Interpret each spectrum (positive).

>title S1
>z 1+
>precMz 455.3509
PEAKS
85.0646 ... 100 = C5H9O+
455.3510 ... 24 = C30H47O3+ precursor
155.1427 ... 15 = C10H19O+
113.0594 ... 9 = C6H9O2+
55.0545 ... 5 = C4H7+
69.0698 ... 5 = C5H9+
81.0697 ... 5 = C6H9+
244.2633 ... 4
95.0854 ... 4
423.3251 ... 3
173.0956 ... 3
203.1063 ... 3
86.0679 ... 3
123.1165 ... 2
57.0700 ... 2
205.1220 ... 2
107.0852 ... 2
97.0646 ... 2
ID: Ion formula C30H47O3+; adduct and structure open. (p = 0.99). RT = 9.5 min

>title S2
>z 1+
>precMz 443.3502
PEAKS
411.3243 ... 100 = C28H43O2+ (CH4O lost)
69.0698 ... 76 = C5H9+
425.3399 ... 73 = C29H45O2+ (H2O lost)
85.0645 ... 38 = C5H9O+
83.0853 ... 27 = C6H11+
301.2162 ... 21 = C20H29O2+
412.3277 ... 19
426.3447 ... 18
57.0699 ... 17 = C4H9+
113.0596 ... 12 = C6H9O2+
95.0854 ... 12 = C7H11+
173.0956 ... 10 = C12H13O+
55.0544 ... 9 = C4H7+
109.1011 ... 9 = C8H13+
191.1064 ... 8 = C12H15O2+
73.0280 ... 7 = C3H5O2+
400.1842 ... 5
81.0697 ... 5 = C6H9+
ID: Ion formula C29H47O3+; adduct and structure open. (p = 1.00). RT = 9.9 min

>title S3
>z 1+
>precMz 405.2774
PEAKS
405.2774 ... 100 = C28H37O2+ precursor
69.0698 ... 53 = C5H9+
280.1447 ... 25 = C19H20O2+•
277.1578 ... 23 = C20H21O+
237.1267 ... 20 = C17H17O+
83.0853 ... 18 = C6H11+
263.1422 ... 16 = C19H19O+
281.1520 ... 15 = C19H21O2+
223.1111 ... 12 = C16H15O+
279.1371 ... 11 = C19H19O2+
57.0700 ... 11 = C4H9+
137.1321 ... 9 = C10H17+
95.0853 ... 9 = C7H11+
265.1217 ... 9 = C18H17O2+
225.1265 ... 8 = C16H17O+
81.0697 ... 7 = C6H9+
173.0956 ... 6 = C12H13O+
259.1475 ... 5 = C20H19+
ID: Best ion formula, uncertain: C28H37O2+. (p = 0.55). RT = 8.6 min

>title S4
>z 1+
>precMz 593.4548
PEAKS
189.1634 ... 100 = C14H21+
109.1010 ... 84 = C8H13+
123.0438 ... 73 = C7H7O2+
313.2154 ... 72 = C21H29O2+
331.2257 ... 59 = C21H31O3+
95.0853 ... 57 = C7H11+
81.0697 ... 52 = C6H9+
295.2051 ... 50 = C21H27O+
135.1166 ... 32 = C10H15+
121.1009 ... 32
147.1165 ... 32 = C11H15+
191.1790 ... 31 = C14H23+
201.1634 ... 29 = C15H21+
119.0853 ... 28 = C9H11+
107.0853 ... 28 = C8H11+
93.0697 ... 27 = C7H9+
67.0541 ... 26 = C5H7+
133.1010 ... 26 = C10H13+
ID: Best ion formula, uncertain: C39H61O4+. (p = 0.59). RT = 10.8 min

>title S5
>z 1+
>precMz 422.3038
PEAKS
422.3042 ... 100 = C28H40NO2+ precursor
246.1481 ... 64 = C15H20NO2+
272.1637 ... 34 = C17H22NO2+
241.1943 ... 33 = C18H25+
175.1476 ... 26 = C13H19+
298.1792 ... 26 = C19H24NO2+
168.1014 ... 23 = C9H14NO2+
286.1792 ... 20 = C18H24NO2+
119.0488 ... 19 = C8H7O+
95.0853 ... 17 = C7H11+
300.1947 ... 17 = C19H26NO2+
119.0852 ... 17 = C9H11+
121.1008 ... 15
206.1169 ... 15 = C12H16NO2+
208.1326 ... 14 = C12H18NO2+
156.1017 ... 13 = C8H14NO2+
189.1633 ... 13 = C14H21+
133.1009 ... 13 = C10H13+
ID: Best ion formula, uncertain: C28H40NO2+. (p = 0.77). RT = 8.6 min

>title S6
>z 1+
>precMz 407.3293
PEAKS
69.0698 ... 100 = C5H9+
154.0494 ... 68
375.3031 ... 66 = C28H39+ (CH4O lost)
210.1120 ... 53
407.3314 ... 46 = C29H43O+ precursor
83.0853 ... 35 = C6H11+
251.1781 ... 34 = C19H23+
250.1705 ... 33 = C19H22+•
349.2877 ... 29 = C26H37+ (C3H6O lost)
81.0697 ... 26 = C6H9+
57.0700 ... 21 = C4H9+
249.1633 ... 18 = C19H21+
137.1320 ... 17 = C10H17+
173.1319 ... 16 = C13H17+
157.1006 ... 15 = C12H13+
199.1472 ... 15 = C15H19+
95.0853 ... 13 = C7H11+
376.3071 ... 12
ID: Ion formula C29H43O+; adduct and structure open. (p = 0.97). RT = 10.2 min.
Ranked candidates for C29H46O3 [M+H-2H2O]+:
COC1C=C2C(=CCC3(C)C2CCC3C(C)C=CC(C)C(C)C)C2(C)CCC(O)CC12O: 0.22
COC1C2=C3CCC(C(C)C=CC(C)C(C)C)C3(C)CCC2C2(C)CCC(O)CC23OC13: 0.08
none of these: 0.70

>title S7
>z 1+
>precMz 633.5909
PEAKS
306.2781 ... 100 = C20H36NO+
62.0601 ... 32 = C2H8NO+
324.2891 ... 26 = C20H38NO2+
308.2934 ... 23 = C20H38NO+
307.2833 ... 12
326.3040 ... 7 = C20H40NO2+
325.2917 ... 4
81.0698 ... 3
95.0853 ... 2
109.1007 ... 1
98.0599 ... 1
69.0700 ... 1
493.4154 ... 1
83.0852 ... 1
245.2267 ... 1
161.1325 ... 1
67.0543 ... 1
ID: Best ion formula, uncertain: C40H77N2O3+. This ion alone may not settle the call. (p = 0.53). RT = 11.5 min

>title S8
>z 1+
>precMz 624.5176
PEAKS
95.0853 ... 100 = C7H11+
81.0697 ... 98 = C6H9+
109.1009 ... 69 = C8H13+
279.2311 ... 67 = C18H31O2+
261.2204 ... 66 = C18H29O+
557.4550 ... 59 = C36H61O4+ (CH9NO2 lost)
121.1010 ... 55
67.0542 ... 54 = C5H7+
319.2239 ... 46
135.1165 ... 41 = C10H15+
107.0853 ... 39 = C8H11+
93.0697 ... 38 = C7H9+
123.1166 ... 31 = C9H15+
147.1165 ... 31 = C11H15+
69.0697 ... 30 = C5H9+
539.4464 ... 30 = C36H59O3+ (CH11NO3 lost)
161.1321 ... 29 = C12H17+
133.1009 ... 29 = C10H13+
ID: C37H70NO6+; most likely C37H66O6 as [M+NH4]+. No structure assigned. (p = 0.92). RT = 10.1 min

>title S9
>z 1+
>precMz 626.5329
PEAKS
81.0697 ... 100 = C6H9+
279.2310 ... 89 = C18H31O2+
95.0852 ... 83 = C7H11+
109.1009 ... 65 = C8H13+
67.0542 ... 58 = C5H7+
123.1166 ... 37 = C9H15+
173.1168 ... 36 = C9H17O3+
69.0698 ... 29 = C5H9+
83.0852 ... 29 = C6H11+
121.1008 ... 27
261.2208 ... 27 = C18H29O+
541.4585 ... 27 = C36H61O3+ (CH11NO3 lost)
107.0851 ... 27 = C8H11+
133.1010 ... 27 = C10H13+
198.1115 ... 26 = C10H16NO3+
193.1221 ... 25 = C12H17O2+
147.1162 ... 25 = C11H15+
559.4714 ... 25 = C36H63O4+ (CH9NO2 lost)
ID: Ion formula C37H72NO6+; adduct and structure open. (p = 0.99). RT = 9.8 min

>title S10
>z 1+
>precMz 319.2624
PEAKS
319.2619 ... 100 = C21H35O2+ precursor
69.0698 ... 43 = C5H9+
177.1270 ... 12 = C12H17O+
83.0853 ... 12 = C6H11+
145.1008 ... 11 = C11H13+
278.1741 ... 10
163.1114 ... 10 = C11H15O+
57.0701 ... 8 = C4H9+
60.0445 ... 8
95.0853 ... 7 = C7H11+
199.1477 ... 7
161.0958 ... 7 = C11H13O+
93.0697 ... 6 = C7H9+
81.0697 ... 6 = C6H9+
133.1009 ... 5 = C10H13+
119.0852 ... 5 = C9H11+
105.0696 ... 5 = C8H9+
121.1009 ... 4
ID: Ion formula C21H35O2+; adduct and structure open. (p = 0.99). RT = 8.7 min

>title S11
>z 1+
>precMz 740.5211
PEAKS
306.2782 ... 100 = C20H36NO+
59.0605 ... 36
308.1482 ... 35 = C16H22NO5+
337.2726 ... 30 = C21H37O3+
307.2815 ... 13
95.0853 ... 8 = C7H11+
81.0697 ... 8 = C6H9+
290.1381 ... 7 = C16H20NO4+
244.1326 ... 7 = C15H18NO2+
309.1518 ... 7
67.0542 ... 7 = C5H7+
363.1714 ... 7 = C20H28O4P+
109.1008 ... 6 = C8H13+
234.1483 ... 6 = C14H20NO2+
57.0701 ... 5 = C4H9+
69.0699 ... 5 = C5H9+
262.1432 ... 5 = C15H20NO3+
216.1378 ... 4 = C14H18NO+
ID: [M+H]+ of C41H74NO8P: LNAPE 18:2/N-18:2, CCCCCC=CCC=CCCCCCCCC(=O)NCCOP(=O)(O)OCC(O)COC(=O)CCCCCCCC=CCC=CCCCCC, or an isomer much like it. Likely class: Glycerophospholipids. (p = 0.90). RT = 10.3 min.
Ranked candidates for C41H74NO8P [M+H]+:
LNAPE 18:2/N-18:2, CCCCCC=CCC=CCCCCCCCC(=O)NCCOP(=O)(O)OCC(O)COC(=O)CCCCCCCC=CCC=CCCCCC: 0.35
none of these: 0.65

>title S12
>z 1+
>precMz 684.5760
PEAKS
81.0697 ... 100 = C6H9+
337.2727 ... 96 = C21H37O3+
95.0853 ... 87 = C7H11+
67.0542 ... 59 = C5H7+
109.1010 ... 59 = C8H13+
83.0853 ... 57 = C6H11+
617.5110 ... 57 = C39H69O5+ (CH9NO2 lost)
69.0698 ... 52 = C5H9+
355.2829 ... 48 = C21H39O4+
119.0852 ... 40 = C9H11+
60.0445 ... 39
97.1011 ... 33 = C7H13+
282.2790 ... 32 = C18H36NO+
57.0700 ... 29 = C4H9+
71.0490 ... 29 = C4H7O+
121.1007 ... 26
123.1165 ... 26 = C9H15+
71.0855 ... 25 = C5H11+
ID: Ion formula C40H78NO7+; adduct and structure open. (p = 0.97). RT = 10.3 min

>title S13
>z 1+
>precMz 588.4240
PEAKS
588.4242 ... 100 = C35H58NO6+ precursor
60.0445 ... 94 = C2H6NO+
282.2785 ... 20 = C18H36NO+
300.2888 ... 17 = C18H38NO2+
95.0854 ... 4 = C7H11+
264.2676 ... 4 = C18H34N+
56.0497 ... 4 = C3H6N+
81.0697 ... 4 = C6H9+
74.0599 ... 3
270.2781 ... 3
69.0698 ... 3
109.1010 ... 3
83.0853 ... 3
252.2681 ... 2
330.1695 ... 2
570.4127 ... 2
57.0701 ... 2
97.1010 ... 2
ID: Best ion formula, uncertain: C35H58NO6+. (p = 0.81). RT = 8.8 min

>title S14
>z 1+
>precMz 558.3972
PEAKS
95.0853 ... 100 = C7H11+
81.0697 ... 82 = C6H9+
253.0701 ... 56 = C12H13O6+
109.1011 ... 52 = C8H13+
69.0698 ... 50 = C5H9+
67.0542 ... 48 = C5H7+
181.0493 ... 43 = C9H9O4+
121.1007 ... 40
107.0854 ... 33 = C8H11+
263.1273 ... 32 = C15H19O4+
439.2678 ... 32
93.0697 ... 31 = C7H9+
83.0856 ... 30 = C6H11+
207.0651 ... 29 = C11H11O4+
209.0803 ... 28 = C11H13O4+
133.1013 ... 28 = C10H13+
309.1322 ... 26
131.0853 ... 26 = C10H11+
ID: C30H56NO8+; most likely C30H52O8 as [M+NH4]+. No structure assigned. (p = 0.91). RT = 8.7 min

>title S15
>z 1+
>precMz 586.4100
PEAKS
586.4087 ... 100 = C35H56NO6+ precursor
60.0445 ... 94 = C2H6NO+
280.2629 ... 15 = C18H34NO+
298.2733 ... 12 = C18H36NO2+
81.0698 ... 9 = C6H9+
95.0853 ... 8 = C7H11+
69.0698 ... 5 = C5H9+
67.0542 ... 4 = C5H7+
83.0854 ... 4 = C6H11+
109.1010 ... 4 = C8H13+
121.1008 ... 4
74.0599 ... 4
56.0497 ... 3
93.0697 ... 3
135.1165 ... 3
568.3951 ... 3
107.0854 ... 3
330.1697 ... 3
ID: Ion formula C35H56NO6+; adduct and structure open. (p = 0.93). RT = 8.5 min

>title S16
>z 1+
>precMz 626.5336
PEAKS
313.2730 ... 100 = C19H37O3+
60.0445 ... 78
95.0852 ... 72 = C7H11+
262.2519 ... 64 = C18H32N+
335.2560 ... 59
213.0749 ... 59 = C10H13O5+
81.0698 ... 58 = C6H9+
608.5542 ... 51
261.2204 ... 48 = C18H29O+
57.0700 ... 43 = C4H9+
109.1009 ... 40 = C8H13+
280.2622 ... 40 = C18H34NO+
67.0543 ... 40 = C5H7+
93.0699 ... 33 = C7H9+
71.0855 ... 32 = C5H11+
107.0854 ... 31 = C8H11+
83.0853 ... 31 = C6H11+
97.1010 ... 28 = C7H13+
ID: Ion formula C37H72NO6+; adduct and structure open. (p = 0.94). RT = 10.2 min

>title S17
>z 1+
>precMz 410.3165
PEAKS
151.0750 ... 100 = C9H11O2+
69.0698 ... 60 = C5H9+
410.3150 ... 53 = C28H42O2+ precursor
191.1063 ... 48 = C12H15O2+
81.0697 ... 44 = C6H9+
189.0906 ... 35 = C12H13O2+
95.0853 ... 28 = C7H11+
150.0671 ... 27 = C9H10O2+•
109.1010 ... 25 = C8H13+
121.1009 ... 20
83.0853 ... 19 = C6H11+
107.0853 ... 17 = C8H11+
135.1165 ... 16 = C10H15+
203.1061 ... 14 = C13H15O2+
206.1297 ... 13 = C13H18O2+•
123.1166 ... 13 = C9H15+
93.0697 ... 12 = C7H9+
57.0701 ... 12 = C4H9+
ID: Level 4: C28H42O2+. RT = 9.4 min

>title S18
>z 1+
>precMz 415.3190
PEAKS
271.2048 ... 100 = C19H27O+
309.2777 ... 63 = C20H37O2+
253.1944 ... 54 = C19H25+
415.3181 ... 25 = C27H43O3+ precursor
69.0698 ... 25 = C5H9+
157.1007 ... 20 = C12H13+
121.1008 ... 16
159.1164 ... 16 = C12H15+
125.0958 ... 15 = C8H13O+
58.0652 ... 14
119.0852 ... 12 = C9H11+
147.1164 ... 12 = C11H15+
272.2083 ... 11
109.1009 ... 11 = C8H13+
107.0852 ... 10 = C8H11+
200.0911 ... 10
310.2811 ... 9
95.0852 ... 9 = C7H11+
ID: C27H43O3+; most likely C27H42O3 as [M+H]+. No structure assigned. (p = 0.97). RT = 8.6 min.
Ranked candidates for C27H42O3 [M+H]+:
diosgenin, CC1CCC2(OC1)OC1CC3C4CC=C5CC(O)CCC5(C)C4CCC3(C)C1C2C: 0.18
CC1CCC2(OC1)OC1CC3C4CC(O)C5CC=CCC5(C)C4CCC3(C)C1C2C: 0.05
none of these: 0.77

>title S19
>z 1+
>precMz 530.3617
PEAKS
530.3611 ... 100 = C35H48NO3+ precursor
69.0698 ... 19 = C5H9+
150.0545 ... 18 = C8H8NO2+
81.0697 ... 9 = C6H9+
132.0441 ... 9 = C8H6NO+
95.0853 ... 7 = C7H11+
512.3498 ... 7 = C35H46NO2+ (H2O lost)
69.9686 ... 7
109.1010 ... 7 = C8H13+
83.0853 ... 7 = C6H11+
406.2324 ... 5
57.0700 ... 4 = C4H9+
133.1009 ... 4 = C10H13+
97.1008 ... 4 = C7H13+
176.0699 ... 3 = C10H10NO2+
123.1163 ... 3 = C9H15+
71.0854 ... 3 = C5H11+
93.0697 ... 3 = C7H9+
ID: The ion is best explained as C35H48NO3+. RT = 9.7 min

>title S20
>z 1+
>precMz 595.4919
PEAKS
81.0697 ... 100 = C6H9+
95.0853 ... 91 = C7H11+
67.0542 ... 63 = C5H7+
109.1010 ... 60 = C8H13+
123.1165 ... 45 = C9H15+
279.2311 ... 41 = C18H31O2+
299.2572 ... 33 = C18H35O3+
83.0854 ... 27 = C6H11+
97.1010 ... 25 = C7H13+
69.0698 ... 25 = C5H9+
137.1322 ... 21 = C10H17+
281.2465 ... 16 = C18H33O2+
263.2358 ... 15 = C18H31O+
57.0700 ... 14 = C4H9+
121.1009 ... 13
245.2258 ... 12 = C18H29+
133.1009 ... 12 = C10H13+
147.1164 ... 12 = C11H15+
ID: Best ion formula, uncertain: C36H67O6+. (p = 0.81). RT = 9.2 min

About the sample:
Organism: Alternaria
Instrument: Q Exactive
Extract: ethyl acetate
Material: fungal culture extract
Method: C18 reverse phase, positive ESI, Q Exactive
Time: 3 weeks
Project: Chemical and Genetic Fungal Diversity
Repository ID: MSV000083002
